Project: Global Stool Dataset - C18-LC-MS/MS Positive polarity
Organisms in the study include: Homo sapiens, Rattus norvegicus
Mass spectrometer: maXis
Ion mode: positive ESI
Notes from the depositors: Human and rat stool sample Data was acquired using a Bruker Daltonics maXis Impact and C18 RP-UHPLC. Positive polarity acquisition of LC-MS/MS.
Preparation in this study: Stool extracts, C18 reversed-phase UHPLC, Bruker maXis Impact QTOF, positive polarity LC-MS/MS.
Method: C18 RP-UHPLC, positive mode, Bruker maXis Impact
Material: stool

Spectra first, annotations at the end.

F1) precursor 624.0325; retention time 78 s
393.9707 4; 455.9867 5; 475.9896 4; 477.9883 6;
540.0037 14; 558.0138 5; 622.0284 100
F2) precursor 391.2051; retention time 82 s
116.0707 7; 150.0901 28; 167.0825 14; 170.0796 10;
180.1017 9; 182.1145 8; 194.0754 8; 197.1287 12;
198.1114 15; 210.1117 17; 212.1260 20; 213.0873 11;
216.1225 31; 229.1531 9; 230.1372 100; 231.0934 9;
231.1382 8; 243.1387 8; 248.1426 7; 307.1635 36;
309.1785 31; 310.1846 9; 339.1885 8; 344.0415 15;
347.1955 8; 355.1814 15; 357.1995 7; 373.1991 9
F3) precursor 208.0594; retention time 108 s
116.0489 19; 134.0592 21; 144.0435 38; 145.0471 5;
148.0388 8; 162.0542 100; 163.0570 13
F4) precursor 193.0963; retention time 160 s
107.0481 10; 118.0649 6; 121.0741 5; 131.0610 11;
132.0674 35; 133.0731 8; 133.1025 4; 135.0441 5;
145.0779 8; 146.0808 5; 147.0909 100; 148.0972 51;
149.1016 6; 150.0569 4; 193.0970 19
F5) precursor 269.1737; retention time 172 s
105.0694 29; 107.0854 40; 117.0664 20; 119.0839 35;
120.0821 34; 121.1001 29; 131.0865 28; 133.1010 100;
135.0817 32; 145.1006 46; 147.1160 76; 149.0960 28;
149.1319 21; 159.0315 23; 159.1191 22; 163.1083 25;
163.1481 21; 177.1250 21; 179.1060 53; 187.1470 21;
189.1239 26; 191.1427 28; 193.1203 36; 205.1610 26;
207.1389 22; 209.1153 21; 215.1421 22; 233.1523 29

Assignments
F1 (624.0325): No confident match or formula.
F2 (391.2051): Likely formula C17H30N2O8 ([M+H]+, ion C17H31N2O8+). Likely class: Carboxylic acids and derivatives.
Peak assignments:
- m/z 116.0707 C5H10NO2+
- m/z 150.0901 C9H12NO+
- m/z 167.0825 C8H11N2O2+
- m/z 170.0796 C8H12NO3+
- m/z 180.1017 C10H14NO2+
- m/z 197.1287 C10H17N2O2+
- m/z 198.1114 C10H16NO3+
- m/z 210.1117 C11H16NO3+
- m/z 212.1260 C11H18NO3+
- m/z 213.0873 C9H13N2O4+
- m/z 216.1225 C10H18NO4+
- m/z 229.1531 C11H21N2O3+
- m/z 230.1372 C11H20NO4+
- m/z 243.1387 C16H19O2+
- m/z 307.1635 C16H23N2O4+ (CH8O4 lost)
- m/z 309.1785 C16H25N2O4+ (CH6O4 lost)
- m/z 373.1991 C17H29N2O7+ (H2O lost)
Structure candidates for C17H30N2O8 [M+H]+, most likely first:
- CC(C)CC(NCC(=O)C(O)C(O)C(O)CO)C(=O)N1CCCC1C(=O)O (in silico): 12%
- CCC(C)C(NCC(=O)C(O)C(O)C(O)CO)C(=O)N1CCCC1C(=O)O (in silico): 4%
- other: 84%
F3 (208.0594): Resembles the [M+H]+ spectrum of 2-oxo-1,2,3,4-tetrahydroquinoline-4-carboxylic acid (O=C1CC(C(=O)O)c2ccccc2N1, m/z 192.0655); the precursor differs by +O. Formula C10H9NO4, [M+H]+. Reads as an extra oxygen (hydroxylated or oxidized form). The link is tentative.
Peak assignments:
- m/z 134.0592 C8H8NO+ (C2H2O3 lost)
- m/z 144.0435 C9H6NO+ (CH2O2 + H2O lost)
- m/z 148.0388 C8H6NO2+ (C2H4O2 lost)
- m/z 162.0542 C9H8NO2+ (CH2O2 lost)
F4 (193.0963): Likely formula C10H12N2O2 ([M+H]+, ion C10H13N2O2+).
Peak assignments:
- m/z 107.0481 C7H7O+ (C3H6N2O lost)
- m/z 118.0649 C8H8N+ (C2H5NO2 lost)
- m/z 121.0741 C7H9N2+ (C3H4O2 lost)
- m/z 131.0610 C8H7N2+ (C2H6O2 lost)
- m/z 135.0441 C8H7O2+ (C2H6N2 lost)
- m/z 147.0909 C9H11N2+ (CH2O2 lost)
- m/z 193.0970 C10H13N2O2+ precursor
F5 (269.1737): Ion C15H25O4+; neutral C15H24O4, RDBE 4; structure open.
Peak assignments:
- m/z 105.0694 C8H9+
- m/z 107.0854 C8H11+
- m/z 119.0839 C9H11+
- m/z 121.1001 C9H13+
- m/z 131.0865 C10H11+
- m/z 133.1010 C10H13+
- m/z 135.0817 C9H11O+
- m/z 145.1006 C11H13+
- m/z 147.1160 C11H15+
- m/z 149.0960 C10H13O+
- m/z 149.1319 C11H17+
- m/z 163.1481 C12H19+
- m/z 177.1250 C12H17O+ (C3H8O3 lost)
- m/z 179.1060 C11H15O2+ (C4H10O2 lost)
- m/z 187.1470 C14H19+ (CH6O4 lost)
- m/z 191.1427 C13H19O+ (C2H6O3 lost)
- m/z 193.1203 C12H17O2+ (C3H8O2 lost)
- m/z 207.1389 C13H19O2+ (C2H6O2 lost)
- m/z 209.1153 C12H17O3+ (C3H8O lost)
- m/z 215.1421 C15H19O+ (3 H2O lost)
- m/z 233.1523 C15H21O2+ (2 H2O lost)
